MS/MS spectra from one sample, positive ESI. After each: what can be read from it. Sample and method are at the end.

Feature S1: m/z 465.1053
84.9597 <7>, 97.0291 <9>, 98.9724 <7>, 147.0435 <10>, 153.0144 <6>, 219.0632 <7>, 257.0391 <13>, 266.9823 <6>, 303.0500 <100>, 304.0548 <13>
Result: Ion formula C21H21O12+; adduct and structure open. Class: Flavonoids. RT 131 s.
Peak formulas, by exact mass: 97.0291 = C5H5O2+; 147.0435 = C9H7O2+; 219.0632 = C12H11O4+; 303.0500 = C15H11O7+ (C6H10O5 lost)

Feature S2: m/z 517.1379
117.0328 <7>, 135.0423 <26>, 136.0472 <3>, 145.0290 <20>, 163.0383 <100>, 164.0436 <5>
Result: [M+H]+ of C25H24O12: Isochlorogenic acid A, O=C(C=Cc1ccc(O)c(O)c1)OC1CC(O)(C(=O)O)CC(OC(=O)C=Cc2ccc(O)c(O)c2)C1O, or an isomer much like it. RT 132 s.
Structure candidates for C25H24O12 [M+H]+, most likely first: 42% Isochlorogenic acid A, O=C(C=Cc1ccc(O)c(O)c1)OC1CC(O)(C(=O)O)CC(OC(=O)C=Cc2ccc(O)c(O)c2)C1O; 17% 3,4-di-O-caffeoylquinic acid, O=C(C=Cc1ccc(O)c(O)c1)OC1CC(O)(C(=O)O)CC(O)C1OC(=O)C=Cc1ccc(O)c(O)c1; 13% Cynarin, O=C(C=Cc1ccc(O)c(O)c1)OC1CC(OC(=O)C=Cc2ccc(O)c(O)c2)(C(=O)O)CC(O)C1O; 6% 1,4-Dicaffeoylquinic acid, O=C(C=Cc1ccc(O)c(O)c1)OC1C(O)CC(OC(=O)C=Cc2ccc(O)c(O)c2)(C(=O)O)CC1O; 22% other
Peak formulas, by exact mass: 117.0328 = C8H5O+; 135.0423 = C8H7O2+; 145.0290 = C9H5O2+; 163.0383 = C9H7O3+

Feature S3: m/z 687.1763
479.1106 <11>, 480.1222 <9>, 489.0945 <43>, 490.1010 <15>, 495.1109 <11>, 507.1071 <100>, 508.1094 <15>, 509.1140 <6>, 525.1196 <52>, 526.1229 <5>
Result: C36H31O14+; most likely C36H30O14 as [M+H]+. No structure assigned. RT 164 s.
Peak formulas, by exact mass: 479.1106 = C29H19O7+; 489.0945 = C30H17O7+ (C6H14O7 lost); 507.1071 = C30H19O8+ (C6H12O6 lost); 525.1196 = C30H21O9+ (C6H10O5 lost)

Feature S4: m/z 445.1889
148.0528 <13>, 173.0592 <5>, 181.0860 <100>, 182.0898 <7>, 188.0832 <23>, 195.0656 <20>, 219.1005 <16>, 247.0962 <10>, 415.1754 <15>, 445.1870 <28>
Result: Ion formula C24H29O8+; adduct and structure open. RT 177 s.
Peak formulas, by exact mass: 173.0592 = C11H9O2+; 181.0860 = C10H13O3+; 195.0656 = C10H11O4+; 219.1005 = C13H15O3+; 247.0962 = C14H15O4+ (C10H14O4 lost); 415.1754 = C23H27O7+ (CH2O lost); 445.1870 = C24H29O8+ (precursor)

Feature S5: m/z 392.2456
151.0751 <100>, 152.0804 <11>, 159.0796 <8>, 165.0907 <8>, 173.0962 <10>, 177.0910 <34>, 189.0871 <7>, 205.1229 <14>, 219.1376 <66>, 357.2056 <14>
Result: C22H34NO5+; most likely C22H30O5 as [M+NH4]+. No structure assigned. RT 198 s.
Peak formulas, by exact mass: 151.0751 = C9H11O2+; 159.0796 = C11H11O+; 165.0907 = C10H13O2+; 173.0962 = C12H13O+; 177.0910 = C11H13O2+; 205.1229 = C13H17O2+ (C9H17NO3 lost); 219.1376 = C14H19O2+ (C8H15NO3 lost); 357.2056 = C22H29O4+ (H2O + NH3 lost)

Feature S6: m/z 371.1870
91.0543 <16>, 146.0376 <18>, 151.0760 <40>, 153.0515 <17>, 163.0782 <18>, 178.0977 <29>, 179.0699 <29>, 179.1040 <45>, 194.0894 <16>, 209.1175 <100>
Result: Ion formula C22H27O5+; adduct and structure open. RT 225 s.
Peak formulas, by exact mass: 91.0543 = C7H7+; 151.0760 = C9H11O2+; 179.0699 = C10H11O3+ (C12H16O2 lost); 209.1175 = C12H17O3+ (C10H10O2 lost)

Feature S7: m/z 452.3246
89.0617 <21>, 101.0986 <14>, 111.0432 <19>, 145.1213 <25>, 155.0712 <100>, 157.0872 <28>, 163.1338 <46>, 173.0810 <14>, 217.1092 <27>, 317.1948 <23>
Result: Ion formula C22H46NO8+; adduct and structure open. RT 235 s.
Peak formulas, by exact mass: 111.0432 = C6H7O2+; 145.1213 = C8H17O2+; 155.0712 = C8H11O3+; 157.0872 = C8H13O3+; 163.1338 = C8H19O3+; 173.0810 = C8H13O4+

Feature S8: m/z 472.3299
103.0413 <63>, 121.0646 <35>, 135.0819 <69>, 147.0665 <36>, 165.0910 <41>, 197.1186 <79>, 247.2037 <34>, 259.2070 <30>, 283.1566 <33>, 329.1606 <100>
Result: Ion formula C25H46NO7+; adduct and structure open. RT 249 s.
Peak formulas, by exact mass: 121.0646 = C8H9O+; 135.0819 = C9H11O+; 147.0665 = C6H11O4+; 165.0910 = C10H13O2+; 197.1186 = C11H17O3+; 247.2037 = C17H27O+; 259.2070 = C18H27O+; 283.1566 = C15H23O5+ (C10H23NO2 lost); 329.1606 = C16H25O7+ (C9H21N lost)

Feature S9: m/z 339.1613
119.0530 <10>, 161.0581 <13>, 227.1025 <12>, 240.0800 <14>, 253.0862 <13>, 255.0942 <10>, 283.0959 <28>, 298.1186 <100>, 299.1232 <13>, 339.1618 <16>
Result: Ion formula C21H23O4+; adduct and structure open. RT 251 s.
Structure candidates for C21H24O5 [M+H-H2O]+, most likely first: 30% COc1ccc(CC(C)Oc2ccc(C=CC=O)cc2OC)cc1OC; 70% other
Peak formulas, by exact mass: 161.0581 = C10H9O2+ (C11H14O2 lost); 253.0862 = C16H13O3+ (C5H10O lost); 283.0959 = C17H15O4+ (C4H8 lost); 339.1618 = C21H23O4+ (precursor)

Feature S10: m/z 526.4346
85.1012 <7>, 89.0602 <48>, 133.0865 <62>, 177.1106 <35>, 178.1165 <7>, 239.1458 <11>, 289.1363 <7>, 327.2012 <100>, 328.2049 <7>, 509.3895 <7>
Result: C27H60NO8+; most likely C27H56O8 as [M+NH4]+. No structure assigned. RT 264 s.
Structure candidates for C27H56O8 [M+NH4]+, most likely first: 19% CCCCCCCCCCCCCOCCOCCOCCOCCOCCOCCOCCO; 10% CCCCCCCCCCCC(C)OCCOCCOCCOCCOCCOCCOCCO (in silico); 71% other
Peak formulas, by exact mass: 85.1012 = C6H13+; 327.2012 = C14H31O8+ (C13H29N lost)

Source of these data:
Instrument: Maxis II HD Bruker q-TOF
Material: 1-(3,5-dihydroxyphenyl)-12-hydroxytridecan-2-one
Run type: standard
Dataset: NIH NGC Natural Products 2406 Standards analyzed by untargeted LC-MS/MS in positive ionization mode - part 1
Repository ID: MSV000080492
